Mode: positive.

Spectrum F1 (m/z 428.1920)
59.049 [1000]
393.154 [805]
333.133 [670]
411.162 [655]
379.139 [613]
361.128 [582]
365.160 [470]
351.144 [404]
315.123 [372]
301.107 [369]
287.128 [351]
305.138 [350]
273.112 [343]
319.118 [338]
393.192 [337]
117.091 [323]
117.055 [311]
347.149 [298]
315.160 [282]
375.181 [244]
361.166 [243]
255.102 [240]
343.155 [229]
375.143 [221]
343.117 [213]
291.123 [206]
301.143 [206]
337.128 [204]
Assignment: Ion C20H30NO9+, likely [M+NH4]+ of C20H26O9; structure open. RT 5.8 min.
Fragment ions: 59.049 C3H7O+ | 117.055 C5H9O3+ | 117.091 C6H13O2+ | 287.128 C17H19O4+ | 291.123 C16H19O5+ | 301.107 C17H17O5+ | 301.143 C18H21O4+ | 305.138 C17H21O5+ | 315.123 C18H19O5+ | 315.160 C19H23O4+ | 319.118 C17H19O6+ | 333.133 C18H21O6+ (C2H9NO3 lost) | 337.128 C17H21O7+ (C3H9NO2 lost) | 343.117 C19H19O6+ (CH11NO3 lost) | 347.149 C19H23O6+ (CH7NO3 lost) | 351.144 C18H23O7+ (C2H7NO2 lost) | 361.128 C19H21O7+ (CH9NO2 lost) | 365.160 C19H25O7+ (CH5NO2 lost) | 375.143 C20H23O7+ (2 H2O + NH3 lost) | 379.139 C19H23O8+ (CH7NO lost) | 393.154 C20H25O8+ (H2O + NH3 lost)

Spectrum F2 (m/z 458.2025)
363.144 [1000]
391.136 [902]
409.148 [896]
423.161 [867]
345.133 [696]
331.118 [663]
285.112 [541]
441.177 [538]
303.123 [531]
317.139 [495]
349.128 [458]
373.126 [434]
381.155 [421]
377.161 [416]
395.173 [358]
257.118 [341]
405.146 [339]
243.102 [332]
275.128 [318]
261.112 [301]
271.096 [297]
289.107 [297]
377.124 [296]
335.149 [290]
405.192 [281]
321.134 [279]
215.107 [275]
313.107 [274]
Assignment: Ion C21H32NO10+, likely [M+NH4]+ of C21H28O10; structure open. RT 5.9 min.
Fragment ions: 215.107 C14H15O2+ | 243.102 C15H15O3+ | 261.112 C15H17O4+ | 275.128 C16H19O4+ | 313.107 C18H17O5+ | 317.139 C18H21O5+ | 321.134 C17H21O6+ | 331.118 C18H19O6+ | 335.149 C18H23O6+ | 345.133 C19H21O6+ | 349.128 C18H21O7+ | 363.144 C19H23O7+ (C2H9NO3 lost) | 377.124 C19H21O8+ (C2H11NO2 lost) | 377.161 C20H25O7+ (CH7NO3 lost) | 381.155 C19H25O8+ (C2H7NO2 lost) | 441.177 C21H29O10+ (NH3 lost)

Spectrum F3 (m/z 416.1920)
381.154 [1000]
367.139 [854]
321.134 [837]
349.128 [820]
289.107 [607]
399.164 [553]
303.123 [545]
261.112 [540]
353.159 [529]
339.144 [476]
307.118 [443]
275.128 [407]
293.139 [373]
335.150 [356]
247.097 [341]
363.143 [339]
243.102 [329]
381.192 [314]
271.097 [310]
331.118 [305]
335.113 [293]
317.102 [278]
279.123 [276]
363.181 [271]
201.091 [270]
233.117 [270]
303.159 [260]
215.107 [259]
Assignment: Ion C19H30NO9+, likely [M+NH4]+ of C19H26O9; structure open. RT 5.8 min.
Fragment ions: 201.091 C13H13O2+ | 215.107 C14H15O2+ | 233.117 C14H17O3+ | 271.097 C16H15O4+ | 275.128 C16H19O4+ | 279.123 C15H19O5+ | 289.107 C16H17O5+ | 293.139 C16H21O5+ | 303.123 C17H19O5+ | 303.159 C18H23O4+ | 307.118 C16H19O6+ | 317.102 C17H17O6+ (C2H13NO3 lost) | 321.134 C17H21O6+ (C2H9NO3 lost) | 331.118 C18H19O6+ (CH11NO3 lost) | 335.113 C17H19O7+ (C2H11NO2 lost) | 335.150 C18H23O6+ (CH7NO3 lost) | 339.144 C17H23O7+ (C2H7NO2 lost) | 349.128 C18H21O7+ (CH9NO2 lost) | 353.159 C18H25O7+ (CH5NO2 lost) | 363.143 C19H23O7+ (2 H2O + NH3 lost) | 367.139 C18H23O8+ (CH7NO lost) | 381.154 C19H25O8+ (H2O + NH3 lost) | 399.164 C19H27O9+ (NH3 lost)

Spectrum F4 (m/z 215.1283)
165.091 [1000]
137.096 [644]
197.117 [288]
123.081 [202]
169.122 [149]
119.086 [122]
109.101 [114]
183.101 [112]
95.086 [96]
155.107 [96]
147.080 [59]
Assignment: The ion is C11H19O4+. RT 5.8 min.
Fragment ions: 95.086 C7H11+ | 109.101 C8H13+ | 119.086 C9H11+ (C2H8O4 lost) | 137.096 C9H13O+ (C2H6O3 lost) | 147.080 C10H11O+ (CH8O3 lost) | 155.107 C9H15O2+ (C2H4O2 lost) | 165.091 C10H13O2+ (CH6O2 lost) | 169.122 C10H17O2+ (CH2O2 lost) | 183.101 C10H15O3+ (CH4O lost) | 197.117 C11H17O3+ (H2O lost)

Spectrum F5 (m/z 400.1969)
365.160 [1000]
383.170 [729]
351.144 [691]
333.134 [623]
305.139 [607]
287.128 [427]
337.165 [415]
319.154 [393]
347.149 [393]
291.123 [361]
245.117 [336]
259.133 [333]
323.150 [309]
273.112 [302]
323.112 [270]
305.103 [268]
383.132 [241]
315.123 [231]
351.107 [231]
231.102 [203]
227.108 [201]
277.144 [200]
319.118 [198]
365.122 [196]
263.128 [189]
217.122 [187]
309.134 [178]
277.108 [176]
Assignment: Ion C19H30NO8+, likely [M+NH4]+ of C19H26O8; structure open. RT 5.8 min.
Fragment ions: 217.122 C14H17O2+ | 259.133 C16H19O3+ | 263.128 C15H19O4+ | 273.112 C16H17O4+ | 277.144 C16H21O4+ | 287.128 C17H19O4+ | 291.123 C16H19O5+ | 305.103 C16H17O6+ (C3H13NO2 lost) | 305.139 C17H21O5+ (C2H9NO3 lost) | 309.134 C16H21O6+ (C3H9NO2 lost) | 315.123 C18H19O5+ (CH11NO3 lost) | 319.118 C17H19O6+ (C2H11NO2 lost) | 319.154 C18H23O5+ (CH7NO3 lost) | 323.112 C16H19O7+ (C3H11NO lost) | 323.150 C17H23O6+ (C2H7NO2 lost) | 333.134 C18H21O6+ (CH9NO2 lost) | 337.165 C18H25O6+ (CH5NO2 lost) | 347.149 C19H23O6+ (2 H2O + NH3 lost) | 351.144 C18H23O7+ (CH7NO lost) | 365.160 C19H25O7+ (H2O + NH3 lost) | 383.170 C19H27O8+ (NH3 lost)

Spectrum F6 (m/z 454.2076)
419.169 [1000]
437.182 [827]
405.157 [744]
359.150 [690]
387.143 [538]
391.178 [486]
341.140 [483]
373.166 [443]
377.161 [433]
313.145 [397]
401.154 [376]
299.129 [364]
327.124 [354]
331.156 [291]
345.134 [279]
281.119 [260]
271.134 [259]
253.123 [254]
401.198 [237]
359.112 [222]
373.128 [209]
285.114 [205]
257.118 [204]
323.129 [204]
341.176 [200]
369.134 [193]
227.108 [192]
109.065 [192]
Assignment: Ion C22H32NO9+, likely [M+NH4]+ of C22H28O9; structure open. RT 5.8 min.
Fragment ions: 109.065 C7H9O+ | 257.118 C16H17O3+ | 271.134 C17H19O3+ | 313.145 C19H21O4+ | 323.129 C20H19O4+ | 327.124 C19H19O5+ | 331.156 C19H23O5+ | 341.140 C20H21O5+ | 341.176 C21H25O4+ | 345.134 C19H21O6+ | 359.112 C19H19O7+ (C3H13NO2 lost) | 359.150 C20H23O6+ (C2H9NO3 lost) | 369.134 C21H21O6+ (CH11NO3 lost) | 373.128 C20H21O7+ (C2H11NO2 lost) | 373.166 C21H25O6+ (CH7NO3 lost) | 377.161 C20H25O7+ (C2H7NO2 lost) | 387.143 C21H23O7+ (CH9NO2 lost) | 405.157 C21H25O8+ (CH7NO lost) | 419.169 C22H27O8+ (H2O + NH3 lost) | 437.182 C22H29O9+ (NH3 lost)

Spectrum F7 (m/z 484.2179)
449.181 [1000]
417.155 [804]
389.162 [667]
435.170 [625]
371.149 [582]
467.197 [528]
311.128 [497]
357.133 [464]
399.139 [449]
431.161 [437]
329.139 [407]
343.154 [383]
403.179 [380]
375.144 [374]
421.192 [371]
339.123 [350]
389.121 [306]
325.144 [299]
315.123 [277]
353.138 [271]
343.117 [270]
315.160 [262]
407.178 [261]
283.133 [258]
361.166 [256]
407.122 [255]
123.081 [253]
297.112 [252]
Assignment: The ion is C23H34NO10+. RT 5.8 min.
Fragment ions: 315.160 C19H23O4+ | 325.144 C20H21O4+ | 339.123 C20H19O5+ | 343.154 C20H23O5+ | 353.138 C21H21O5+ | 357.133 C20H21O6+ | 361.166 C20H25O6+ | 371.149 C21H23O6+ | 375.144 C20H23O7+ | 407.178 C17H29NO10+• | 417.155 C22H25O8+ (CH9NO2 lost) | 449.181 C23H29O9+ (H2O + NH3 lost)

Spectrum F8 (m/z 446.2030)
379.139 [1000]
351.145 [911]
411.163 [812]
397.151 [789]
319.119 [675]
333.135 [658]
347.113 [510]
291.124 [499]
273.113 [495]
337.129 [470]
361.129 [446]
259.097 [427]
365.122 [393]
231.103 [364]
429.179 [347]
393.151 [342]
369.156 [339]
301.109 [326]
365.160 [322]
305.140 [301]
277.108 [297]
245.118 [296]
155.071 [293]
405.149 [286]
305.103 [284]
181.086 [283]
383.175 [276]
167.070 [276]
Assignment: The ion is C20H32NO10+. RT 5.8 min.
Fragment ions: 155.071 C8H11O3+ | 167.070 C9H11O3+ | 181.086 C10H13O3+ | 231.103 C14H15O3+ | 245.118 C15H17O3+ | 301.109 C17H17O5+ | 305.140 C17H21O5+ | 319.119 C17H19O6+ | 333.135 C18H21O6+ | 337.129 C17H21O7+ | 347.113 C18H19O7+ (C2H13NO3 lost) | 351.145 C18H23O7+ (C2H9NO3 lost) | 361.129 C19H21O7+ (CH11NO3 lost) | 365.122 C18H21O8+ (C2H11NO2 lost) | 365.160 C19H25O7+ (CH7NO3 lost) | 369.156 C18H25O8+ (C2H7NO2 lost) | 379.139 C19H23O8+ (CH9NO2 lost) | 397.151 C19H25O9+ (CH7NO lost)

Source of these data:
Listed for the study as a whole: environmental samples, Synechococcus
Acquired on: Q Exactive
Material: marine DOM extract only
Method: positive mode, Q Exactive, MS2 DDA
Data set: DOM LCMS Interlab Ring Trial - Lab 2
